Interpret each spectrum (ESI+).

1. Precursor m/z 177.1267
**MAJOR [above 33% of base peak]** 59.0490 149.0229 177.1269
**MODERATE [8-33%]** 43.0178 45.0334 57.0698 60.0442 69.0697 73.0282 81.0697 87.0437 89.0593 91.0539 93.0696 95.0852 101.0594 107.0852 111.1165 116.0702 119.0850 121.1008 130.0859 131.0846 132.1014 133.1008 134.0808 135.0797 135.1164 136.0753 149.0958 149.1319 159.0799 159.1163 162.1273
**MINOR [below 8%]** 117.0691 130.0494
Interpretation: Composition C12H17O+; not identified further. Estimated probability 1.00. Retention 34.2 min.
Fragment ions: 43.0178 C2H3O+; 45.0334 C2H5O+; 57.0698 C4H9+; 59.0490 C3H7O+; 69.0697 C5H9+; 81.0697 C6H9+ loss of C6H8O; 91.0539 C7H7+ loss of C5H10O; 93.0696 C7H9+ loss of C5H8O; 95.0852 C7H11+ loss of C5H6O; 107.0852 C8H11+ loss of C4H6O; 111.1165 C8H15+ loss of C4H2O; 117.0691 C9H9+ loss of C3H8O; 119.0850 C9H11+ loss of C3H6O; 121.1008 C9H13+ loss of C3H4O; 131.0846 C10H11+ loss of C2H6O; 135.0797 C9H11O+ loss of C3H6; 135.1164 C10H15+ loss of C2H2O; 149.0958 C10H13O+ loss of C2H4; 149.1319 C11H17+ loss of CO; 159.1163 C12H15+ loss of H2O; 177.1269 C12H17O+ (precursor)

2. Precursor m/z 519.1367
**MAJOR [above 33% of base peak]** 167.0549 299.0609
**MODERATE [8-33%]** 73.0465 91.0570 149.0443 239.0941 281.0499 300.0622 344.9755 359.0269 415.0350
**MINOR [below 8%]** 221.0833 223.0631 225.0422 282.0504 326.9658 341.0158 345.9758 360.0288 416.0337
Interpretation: No annotation. Retention 34.2 min.

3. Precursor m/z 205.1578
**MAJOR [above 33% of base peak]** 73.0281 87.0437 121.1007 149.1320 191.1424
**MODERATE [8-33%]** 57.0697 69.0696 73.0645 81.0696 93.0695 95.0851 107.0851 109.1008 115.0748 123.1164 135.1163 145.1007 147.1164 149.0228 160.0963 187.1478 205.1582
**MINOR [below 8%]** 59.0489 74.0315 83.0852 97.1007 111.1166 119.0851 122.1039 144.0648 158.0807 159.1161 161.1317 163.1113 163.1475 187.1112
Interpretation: Composition C14H21O+; not identified further. Estimated probability 1.00. Retention 34.6 min.
Fragment ions: 57.0697 C4H9+; 59.0489 C3H7O+; 69.0696 C5H9+; 73.0645 C4H9O+; 81.0696 C6H9+; 83.0852 C6H11+; 93.0695 C7H9+; 95.0851 C7H11+; 97.1007 C7H13+; 107.0851 C8H11+ loss of C6H10O; 109.1008 C8H13+ loss of C6H8O; 111.1166 C8H15+ loss of C6H6O; 119.0851 C9H11+ loss of C5H10O; 121.1007 C9H13+ loss of C5H8O; 123.1164 C9H15+ loss of C5H6O; 135.1163 C10H15+ loss of C4H6O; 145.1007 C11H13+ loss of C3H8O; 147.1164 C11H15+ loss of C3H6O; 149.1320 C11H17+ loss of C3H4O; 159.1161 C12H15+ loss of C2H6O; 161.1317 C12H17+ loss of C2H4O; 163.1113 C11H15O+ loss of C3H6; 163.1475 C12H19+ loss of C2H2O; 187.1478 C14H19+ loss of H2O; 191.1424 C13H19O+ loss of CH2; 205.1582 C14H21O+ (precursor)

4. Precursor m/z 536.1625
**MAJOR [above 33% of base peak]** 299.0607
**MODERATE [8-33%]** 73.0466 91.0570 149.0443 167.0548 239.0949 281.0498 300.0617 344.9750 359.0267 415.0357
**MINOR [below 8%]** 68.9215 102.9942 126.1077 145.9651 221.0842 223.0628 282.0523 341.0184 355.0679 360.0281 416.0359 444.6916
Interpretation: No confident match or formula. Retention 34.7 min.

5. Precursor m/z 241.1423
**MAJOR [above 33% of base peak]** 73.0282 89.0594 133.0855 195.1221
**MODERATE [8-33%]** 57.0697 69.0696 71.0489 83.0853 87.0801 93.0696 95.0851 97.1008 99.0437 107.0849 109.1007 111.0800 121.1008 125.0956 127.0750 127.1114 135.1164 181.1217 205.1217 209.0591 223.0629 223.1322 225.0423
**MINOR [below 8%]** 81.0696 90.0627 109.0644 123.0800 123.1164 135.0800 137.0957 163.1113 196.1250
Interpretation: Ion C13H21O4+, likely [M+H]+ of C13H20O4; structure open. Estimated probability 0.95. Retention 34.6 min.
Fragment ions: 57.0697 C4H9+; 69.0696 C5H9+; 71.0489 C4H7O+; 73.0282 C3H5O2+; 81.0696 C6H9+; 83.0853 C6H11+; 87.0801 C5H11O+; 89.0594 C4H9O2+; 93.0696 C7H9+; 95.0851 C7H11+; 97.1008 C7H13+; 99.0437 C5H7O2+; 107.0849 C8H11+; 109.0644 C7H9O+; 109.1007 C8H13+; 111.0800 C7H11O+; 121.1008 C9H13+; 123.0800 C8H11O+; 123.1164 C9H15+; 125.0956 C8H13O+; 127.0750 C7H11O2+; 127.1114 C8H15O+; 135.0800 C9H11O+; 135.1164 C10H15+; 137.0957 C9H13O+; 163.1113 C11H15O+ loss of C2H6O3; 181.1217 C11H17O2+ loss of C2H4O2; 205.1217 C13H17O2+ loss of 2 H2O; 223.1322 C13H19O3+ loss of H2O

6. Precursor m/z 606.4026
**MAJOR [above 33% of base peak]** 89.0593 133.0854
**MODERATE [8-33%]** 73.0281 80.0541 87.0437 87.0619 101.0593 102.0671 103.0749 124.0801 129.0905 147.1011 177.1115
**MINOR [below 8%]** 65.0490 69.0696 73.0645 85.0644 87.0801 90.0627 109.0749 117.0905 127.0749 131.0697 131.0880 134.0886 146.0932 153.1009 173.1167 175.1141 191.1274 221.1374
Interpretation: Ion C27H60NO13+, likely [M+NH4]+ of C27H56O13; structure open. Class: Organooxygen compounds. Estimated probability 0.94. Retention 32.9 min.
Fragment ions: 73.0281 C3H5O2+; 73.0645 C4H9O+; 85.0644 C5H9O+; 87.0437 C4H7O2+; 89.0593 C4H9O2+; 101.0593 C5H9O2+; 103.0749 C5H11O2+; 117.0905 C6H13O2+; 129.0905 C7H13O2+; 131.0697 C6H11O3+; 147.1011 C7H15O3+; 173.1167 C9H17O3+; 177.1115 C8H17O4+; 191.1274 C9H19O4+

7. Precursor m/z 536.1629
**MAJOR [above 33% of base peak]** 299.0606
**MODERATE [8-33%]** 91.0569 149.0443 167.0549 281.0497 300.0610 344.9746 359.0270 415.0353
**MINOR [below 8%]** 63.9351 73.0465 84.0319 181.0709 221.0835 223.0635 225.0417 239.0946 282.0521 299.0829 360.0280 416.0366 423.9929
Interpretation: Unknown. Retention 34.7 min.

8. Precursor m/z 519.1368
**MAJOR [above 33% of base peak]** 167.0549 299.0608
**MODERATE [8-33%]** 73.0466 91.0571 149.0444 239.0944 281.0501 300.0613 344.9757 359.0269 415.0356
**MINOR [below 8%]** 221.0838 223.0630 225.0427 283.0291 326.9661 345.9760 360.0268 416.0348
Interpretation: Not annotated. Retention 34.3 min.

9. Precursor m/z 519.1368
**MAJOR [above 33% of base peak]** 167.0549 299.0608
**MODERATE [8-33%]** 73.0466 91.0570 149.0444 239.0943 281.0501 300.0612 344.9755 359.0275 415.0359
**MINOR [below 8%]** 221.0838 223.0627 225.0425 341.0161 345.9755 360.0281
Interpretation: Not annotated. Retention 34.3 min.

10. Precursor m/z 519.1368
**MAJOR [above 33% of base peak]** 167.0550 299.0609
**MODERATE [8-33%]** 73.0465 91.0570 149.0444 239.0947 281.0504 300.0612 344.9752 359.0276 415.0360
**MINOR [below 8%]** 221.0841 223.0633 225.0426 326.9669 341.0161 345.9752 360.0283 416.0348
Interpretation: Unknown. Retention 34.3 min.

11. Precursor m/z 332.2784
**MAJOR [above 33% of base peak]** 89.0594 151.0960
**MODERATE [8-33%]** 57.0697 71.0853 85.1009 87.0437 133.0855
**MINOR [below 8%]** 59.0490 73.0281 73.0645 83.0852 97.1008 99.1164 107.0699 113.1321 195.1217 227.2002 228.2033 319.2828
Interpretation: Composition C18H38NO4+; not identified further. This ion alone may not settle the call. Estimated probability 0.93. Retention 34.0 min.
Fragment ions: 57.0697 C4H9+; 59.0490 C3H7O+; 71.0853 C5H11+; 73.0281 C3H5O2+; 85.1009 C6H13+; 87.0437 C4H7O2+; 99.1164 C7H15+; 107.0699 C4H11O3+; 151.0960 C6H15O4+

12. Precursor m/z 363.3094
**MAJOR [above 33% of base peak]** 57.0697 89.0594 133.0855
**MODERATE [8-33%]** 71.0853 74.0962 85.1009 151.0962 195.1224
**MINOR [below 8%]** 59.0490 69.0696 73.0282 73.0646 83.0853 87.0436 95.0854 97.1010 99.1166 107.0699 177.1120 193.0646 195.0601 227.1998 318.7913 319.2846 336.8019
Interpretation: Composition C20H43O5+; not identified further. Class: Organooxygen compounds. Estimated probability 0.99. Retention 32.1 min.
Fragment ions: 57.0697 C4H9+; 59.0490 C3H7O+; 69.0696 C5H9+; 71.0853 C5H11+; 85.1009 C6H13+; 107.0699 C4H11O3+; 151.0962 C6H15O4+; 195.1224 C8H19O5+

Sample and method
Organism: Archangium primigenium
MS platform: Orbitrap Fusion
Method: Orbitrap Fusion
Project: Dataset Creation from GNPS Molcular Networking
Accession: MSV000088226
